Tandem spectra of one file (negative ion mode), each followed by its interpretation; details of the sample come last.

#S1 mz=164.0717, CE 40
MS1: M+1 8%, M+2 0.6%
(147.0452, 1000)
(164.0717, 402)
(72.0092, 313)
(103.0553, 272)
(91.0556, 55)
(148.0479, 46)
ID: [M-H]- of C9H11NO2: Phenylalanine, NC(Cc1ccccc1)C(=O)O, or an isomer much like it. Estimated probability 0.95. Observed at 1.5 min.
Chance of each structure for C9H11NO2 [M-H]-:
Phenylalanine, NC(Cc1ccccc1)C(=O)O 0.48
something else 0.52
Assigned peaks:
72.0092: C2H2NO2- (loss of C7H8)
91.0556: C7H7- (loss of C2H3NO2)
103.0553: C8H7- (loss of CH3NO2)
147.0452: C9H7O2- (loss of NH3)
164.0717: C9H10NO2- precursor

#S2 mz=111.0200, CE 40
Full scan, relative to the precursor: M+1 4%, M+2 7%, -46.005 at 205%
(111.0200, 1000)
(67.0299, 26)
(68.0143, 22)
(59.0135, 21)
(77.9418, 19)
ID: The ion is C4H3N2O2-. Estimated probability 1.00. Observed at 1.6 min.
Assigned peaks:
67.0299: C3H3N2- (loss of CO2)
68.0143: C3H2NO- (loss of HNCO)
111.0200: C4H3N2O2- precursor

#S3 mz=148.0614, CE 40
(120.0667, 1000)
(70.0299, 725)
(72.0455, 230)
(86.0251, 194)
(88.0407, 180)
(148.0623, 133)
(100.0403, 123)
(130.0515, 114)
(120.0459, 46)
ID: The ion is C5H10NO4-. Estimated probability 1.00. Observed at 1.6 min.
Assigned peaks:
70.0299: C3H4NO- (loss of C2H6O3)
72.0455: C3H6NO- (loss of C2H4O3)
86.0251: C3H4NO2- (loss of C2H6O2)
88.0407: C3H6NO2- (loss of C2H4O2)
100.0403: C4H6NO2- (loss of CH4O2)
120.0667: C4H10NO3- (loss of CO)
130.0515: C5H8NO3- (loss of H2O)
148.0623: C5H10NO4- precursor

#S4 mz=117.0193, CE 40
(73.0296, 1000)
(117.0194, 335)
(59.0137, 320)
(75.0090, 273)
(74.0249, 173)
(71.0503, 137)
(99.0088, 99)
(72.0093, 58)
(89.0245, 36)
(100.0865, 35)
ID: The ion is C4H5O4-. Estimated probability 1.00. Observed at 1.9 min.
Assigned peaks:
59.0137: C2H3O2- (loss of C2H2O2)
73.0296: C3H5O2- (loss of CO2)
75.0090: C2H3O3- (loss of C2H2O)
99.0088: C4H3O3- (loss of H2O)
117.0194: C4H5O4- precursor

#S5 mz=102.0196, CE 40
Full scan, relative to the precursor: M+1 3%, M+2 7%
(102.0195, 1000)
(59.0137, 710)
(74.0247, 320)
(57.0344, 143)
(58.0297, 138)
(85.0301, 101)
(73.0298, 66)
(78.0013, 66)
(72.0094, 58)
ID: C3H4NO3-; most likely C3H5NO3 as [M-H]-. No structure assigned. Estimated probability 0.98. Observed at 1.9 min.
Chance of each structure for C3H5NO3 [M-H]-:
N-formyl-N-hydroxyacetamide, CC(=O)N(O)C=O 0.15
N-formylglycine, O=CNCC(=O)O 0.09
3-hydroxy-2-oxopropanamide, NC(=O)C(=O)CO (in silico) 0.03
something else 0.73
Assigned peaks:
58.0297: C2H4NO- (loss of CO2)
59.0137: C2H3O2- (loss of HNCO)
72.0094: C2H2NO2- (loss of CH2O)
74.0247: C2H4NO2- (loss of CO)
102.0195: C3H4NO3- precursor

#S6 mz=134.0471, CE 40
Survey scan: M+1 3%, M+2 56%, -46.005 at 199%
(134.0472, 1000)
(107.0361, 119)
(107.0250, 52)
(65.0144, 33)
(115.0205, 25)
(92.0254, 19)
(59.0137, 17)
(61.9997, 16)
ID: The ion is C5H4N5-. Estimated probability 1.00. Observed at 1.9 min.
Assigned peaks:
65.0144: C3HN2- (loss of C2H3N3)
92.0254: C4H2N3- (loss of CH2N2)
107.0361: C4H3N4- (loss of HCN)
134.0472: C5H4N5- precursor

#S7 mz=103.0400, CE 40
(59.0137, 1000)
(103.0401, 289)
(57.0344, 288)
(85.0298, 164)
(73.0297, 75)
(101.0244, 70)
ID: The ion is C4H7O3-. Estimated probability 1.00. Observed at 1.9 min.
Assigned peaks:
57.0344: C3H5O- (loss of CH2O2)
59.0137: C2H3O2- (loss of C2H4O)
73.0297: C3H5O2- (loss of CH2O)
85.0298: C4H5O2- (loss of H2O)
103.0401: C4H7O3- precursor

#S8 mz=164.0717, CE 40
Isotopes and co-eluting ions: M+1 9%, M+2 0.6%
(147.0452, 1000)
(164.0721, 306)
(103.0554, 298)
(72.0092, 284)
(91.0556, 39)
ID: [M-H]- of C9H11NO2: Phenylalanine, NC(Cc1ccccc1)C(=O)O, or an isomer much like it. Class: Carboxylic acids and derivatives. Estimated probability 0.95. Observed at 1.9 min.
Chance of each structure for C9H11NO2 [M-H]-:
Phenylalanine, NC(Cc1ccccc1)C(=O)O 0.48
something else 0.52
Assigned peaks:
72.0092: C2H2NO2- (loss of C7H8)
103.0554: C8H7- (loss of CH3NO2)
147.0452: C9H7O2- (loss of NH3)
164.0721: C9H10NO2- precursor

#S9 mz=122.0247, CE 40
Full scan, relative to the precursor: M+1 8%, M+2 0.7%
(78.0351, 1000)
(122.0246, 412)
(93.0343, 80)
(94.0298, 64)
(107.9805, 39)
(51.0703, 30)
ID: C6H4NO2-; most likely C6H5NO2 as [M-H]-. No structure assigned. Class: Pyridines and derivatives. Estimated probability 0.99. Observed at 2.0 min.
Chance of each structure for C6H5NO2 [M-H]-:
nicotinic acid, O=C(O)c1cccnc1 0.18
Isonicotinic acid, O=C(O)c1ccncc1 0.06
3,4-didehydro-1,2-dihydropyridine-6-carboxylic acid, O=C(O)C1=CC#CCN1 0.04
something else 0.72
Assigned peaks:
78.0351: C5H4N- (loss of CO2)
94.0298: C5H4NO- (loss of CO)
122.0246: C6H4NO2- precursor

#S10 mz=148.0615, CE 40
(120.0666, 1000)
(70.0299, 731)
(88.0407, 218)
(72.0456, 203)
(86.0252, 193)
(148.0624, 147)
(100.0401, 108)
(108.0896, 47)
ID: The ion is C5H10NO4-. Estimated probability 1.00. Observed at 2.0 min.
Assigned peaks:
70.0299: C3H4NO- (loss of C2H6O3)
72.0456: C3H6NO- (loss of C2H4O3)
86.0252: C3H4NO2- (loss of C2H6O2)
88.0407: C3H6NO2- (loss of C2H4O2)
100.0401: C4H6NO2- (loss of CH4O2)
120.0666: C4H10NO3- (loss of CO)
148.0624: C5H10NO4- precursor

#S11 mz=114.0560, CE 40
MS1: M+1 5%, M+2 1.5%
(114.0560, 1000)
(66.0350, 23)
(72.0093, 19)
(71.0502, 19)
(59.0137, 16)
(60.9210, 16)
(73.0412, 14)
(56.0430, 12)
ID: C5H8NO2-; most likely C5H9NO2 as [M-H]-. No structure assigned. Estimated probability 0.94. Observed at 2.1 min.
Chance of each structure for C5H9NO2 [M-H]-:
Proline, O=C(O)C1CCCN1 0.18
3-ethylaziridine-2-carboxylic acid, CCC1NC1C(=O)O 0.09
N-Allylglycine, C=CCNCC(=O)O 0.03
something else 0.70
Assigned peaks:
59.0137: C2H3O2- (loss of C3H5N)
66.0350: C4H4N- (loss of CH4O2)
71.0502: C4H7O- (loss of HNCO)
72.0093: C2H2NO2- (loss of C3H6)
114.0560: C5H8NO2- precursor

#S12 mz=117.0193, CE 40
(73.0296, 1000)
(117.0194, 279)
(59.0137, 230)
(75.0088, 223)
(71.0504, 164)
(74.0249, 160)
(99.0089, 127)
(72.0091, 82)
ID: The ion is C4H5O4-. Estimated probability 1.00. Observed at 2.1 min.
Assigned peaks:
59.0137: C2H3O2- (loss of C2H2O2)
73.0296: C3H5O2- (loss of CO2)
75.0088: C2H3O3- (loss of C2H2O)
99.0089: C4H3O3- (loss of H2O)
117.0194: C4H5O4- precursor

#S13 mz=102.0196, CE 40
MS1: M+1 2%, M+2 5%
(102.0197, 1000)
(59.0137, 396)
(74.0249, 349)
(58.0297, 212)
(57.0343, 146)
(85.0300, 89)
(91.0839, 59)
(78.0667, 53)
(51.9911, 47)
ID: C3H4NO3-; most likely C3H5NO3 as [M-H]-. No structure assigned. Estimated probability 0.96. Observed at 2.1 min.
Chance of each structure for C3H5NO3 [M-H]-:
N-formyl-N-hydroxyacetamide, CC(=O)N(O)C=O 0.15
N-formylglycine, O=CNCC(=O)O 0.09
3-hydroxy-2-oxopropanamide, NC(=O)C(=O)CO (in silico) 0.03
something else 0.73
Assigned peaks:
58.0297: C2H4NO- (loss of CO2)
59.0137: C2H3O2- (loss of HNCO)
74.0249: C2H4NO2- (loss of CO)
102.0197: C3H4NO3- precursor

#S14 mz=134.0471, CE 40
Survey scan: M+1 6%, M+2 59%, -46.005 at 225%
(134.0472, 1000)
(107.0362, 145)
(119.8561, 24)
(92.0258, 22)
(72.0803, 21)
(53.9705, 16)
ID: The ion is C5H4N5-. Estimated probability 1.00. Observed at 2.1 min.
Assigned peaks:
92.0258: C4H2N3- (loss of CH2N2)
107.0362: C4H3N4- (loss of HCN)
134.0472: C5H4N5- precursor

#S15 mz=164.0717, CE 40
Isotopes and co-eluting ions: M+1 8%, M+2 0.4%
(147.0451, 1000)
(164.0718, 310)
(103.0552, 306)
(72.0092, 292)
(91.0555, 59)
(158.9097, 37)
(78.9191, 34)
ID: [M-H]- of C9H11NO2: Phenylalanine, NC(Cc1ccccc1)C(=O)O, or an isomer much like it. Class: Carboxylic acids and derivatives. Estimated probability 0.94. Observed at 2.1 min.
Chance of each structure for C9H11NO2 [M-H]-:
Phenylalanine, NC(Cc1ccccc1)C(=O)O 0.48
something else 0.52
Assigned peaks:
72.0092: C2H2NO2- (loss of C7H8)
91.0555: C7H7- (loss of C2H3NO2)
103.0552: C8H7- (loss of CH3NO2)
147.0451: C9H7O2- (loss of NH3)
164.0718: C9H10NO2- precursor

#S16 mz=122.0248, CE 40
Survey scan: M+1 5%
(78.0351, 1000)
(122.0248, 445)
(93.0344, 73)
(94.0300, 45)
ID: C6H4NO2-; most likely C6H5NO2 as [M-H]-. No structure assigned. Class: Pyridines and derivatives. Estimated probability 0.99. Observed at 2.2 min.
Chance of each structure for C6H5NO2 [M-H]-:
nicotinic acid, O=C(O)c1cccnc1 0.18
Isonicotinic acid, O=C(O)c1ccncc1 0.06
3,4-didehydro-1,2-dihydropyridine-6-carboxylic acid, O=C(O)C1=CC#CCN1 0.04
something else 0.72
Assigned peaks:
78.0351: C5H4N- (loss of CO2)
94.0300: C5H4NO- (loss of CO)
122.0248: C6H4NO2- precursor

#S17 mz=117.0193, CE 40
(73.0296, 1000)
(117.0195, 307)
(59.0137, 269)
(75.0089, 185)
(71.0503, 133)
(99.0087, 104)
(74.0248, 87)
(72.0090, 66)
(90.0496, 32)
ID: C4H5O4-; most likely C4H6O4 as [M-H]-. No structure assigned. Estimated probability 1.00. Observed at 2.3 min.
Chance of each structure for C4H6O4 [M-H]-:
Succinic acid, O=C(O)CCC(=O)O 0.36
something else 0.64
Assigned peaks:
59.0137: C2H3O2- (loss of C2H2O2)
73.0296: C3H5O2- (loss of CO2)
75.0089: C2H3O3- (loss of C2H2O)
99.0087: C4H3O3- (loss of H2O)
117.0195: C4H5O4- precursor

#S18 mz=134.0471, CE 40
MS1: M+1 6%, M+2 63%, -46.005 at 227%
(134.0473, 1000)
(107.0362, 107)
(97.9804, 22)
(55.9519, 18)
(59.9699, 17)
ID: The ion is C5H4N5-. Estimated probability 1.00. Observed at 2.3 min.
Assigned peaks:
107.0362: C4H3N4- (loss of HCN)
134.0473: C5H4N5- precursor

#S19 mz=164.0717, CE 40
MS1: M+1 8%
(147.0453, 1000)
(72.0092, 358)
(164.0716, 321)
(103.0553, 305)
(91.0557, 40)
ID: [M-H]- of C9H11NO2: Phenylalanine, NC(Cc1ccccc1)C(=O)O, or an isomer much like it. Class: Carboxylic acids and derivatives. Estimated probability 0.96. Observed at 2.3 min.
Chance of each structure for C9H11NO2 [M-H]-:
Phenylalanine, NC(Cc1ccccc1)C(=O)O 0.48
something else 0.52
Assigned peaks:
72.0092: C2H2NO2- (loss of C7H8)
91.0557: C7H7- (loss of C2H3NO2)
103.0553: C8H7- (loss of CH3NO2)
147.0453: C9H7O2- (loss of NH3)
164.0716: C9H10NO2- precursor

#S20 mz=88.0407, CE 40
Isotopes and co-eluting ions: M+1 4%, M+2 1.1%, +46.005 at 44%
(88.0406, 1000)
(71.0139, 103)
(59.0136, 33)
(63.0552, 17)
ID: The ion is C3H6NO2-. Estimated probability 0.91. Observed at 2.4 min.
Chance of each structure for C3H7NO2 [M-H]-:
Alanine, CC(N)C(=O)O 0.07
1-aminoprop-2-ene-1,2-diol, C=C(O)C(N)O 0.05
beta-Alanine, NCCC(=O)O 0.05
3-amino-2-hydroxypropanal, NCC(O)C=O (in silico) 0.04
something else 0.79
Assigned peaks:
59.0136: C2H3O2- (loss of CH3N)
71.0139: C3H3O2- (loss of NH3)
88.0406: C3H6NO2- precursor

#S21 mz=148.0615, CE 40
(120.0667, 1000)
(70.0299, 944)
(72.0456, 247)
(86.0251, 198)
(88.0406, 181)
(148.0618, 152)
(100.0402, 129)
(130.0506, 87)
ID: The ion is C5H10NO4-. Estimated probability 1.00. Observed at 2.4 min.
Assigned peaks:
70.0299: C3H4NO- (loss of C2H6O3)
72.0456: C3H6NO- (loss of C2H4O3)
86.0251: C3H4NO2- (loss of C2H6O2)
88.0406: C3H6NO2- (loss of C2H4O2)
100.0402: C4H6NO2- (loss of CH4O2)
120.0667: C4H10NO3- (loss of CO)
130.0506: C5H8NO3- (loss of H2O)
148.0618: C5H10NO4- precursor

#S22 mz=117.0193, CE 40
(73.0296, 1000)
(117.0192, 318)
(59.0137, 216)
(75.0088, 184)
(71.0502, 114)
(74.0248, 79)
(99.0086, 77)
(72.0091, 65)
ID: The ion is C4H5O4-. Estimated probability 1.00. Observed at 2.5 min.
Assigned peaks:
59.0137: C2H3O2- (loss of C2H2O2)
73.0296: C3H5O2- (loss of CO2)
75.0088: C2H3O3- (loss of C2H2O)
99.0086: C4H3O3- (loss of H2O)
117.0192: C4H5O4- precursor

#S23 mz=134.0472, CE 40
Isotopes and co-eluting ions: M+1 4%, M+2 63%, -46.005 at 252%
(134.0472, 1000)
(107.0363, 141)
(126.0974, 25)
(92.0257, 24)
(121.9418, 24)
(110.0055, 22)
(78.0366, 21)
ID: The ion is C5H4N5-. Estimated probability 1.00. Observed at 2.5 min.
Assigned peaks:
92.0257: C4H2N3- (loss of CH2N2)
107.0363: C4H3N4- (loss of HCN)
134.0472: C5H4N5- precursor

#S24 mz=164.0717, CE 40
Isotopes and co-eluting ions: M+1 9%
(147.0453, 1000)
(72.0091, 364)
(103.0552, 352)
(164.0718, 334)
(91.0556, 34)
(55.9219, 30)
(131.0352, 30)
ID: [M-H]- of C9H11NO2: Phenylalanine, NC(Cc1ccccc1)C(=O)O, or an isomer much like it. Class: Carboxylic acids and derivatives. Estimated probability 0.94. Observed at 2.5 min.
Chance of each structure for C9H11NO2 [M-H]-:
Phenylalanine, NC(Cc1ccccc1)C(=O)O 0.48
something else 0.52
Assigned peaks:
72.0091: C2H2NO2- (loss of C7H8)
103.0552: C8H7- (loss of CH3NO2)
147.0453: C9H7O2- (loss of NH3)
164.0718: C9H10NO2- precursor

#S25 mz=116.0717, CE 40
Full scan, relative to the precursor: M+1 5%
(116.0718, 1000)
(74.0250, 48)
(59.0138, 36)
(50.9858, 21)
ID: The ion is C5H10NO2-. Estimated probability 0.99. Observed at 2.6 min.
Assigned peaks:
59.0138: C2H3O2- (loss of C3H7N)
74.0250: C2H4NO2- (loss of C3H6)
116.0718: C5H10NO2- precursor

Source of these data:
Source: Mus musculus
Instrument: Thermo Q Exactive Orbitrap
Material: T cells
Extract: 80% methanol
Run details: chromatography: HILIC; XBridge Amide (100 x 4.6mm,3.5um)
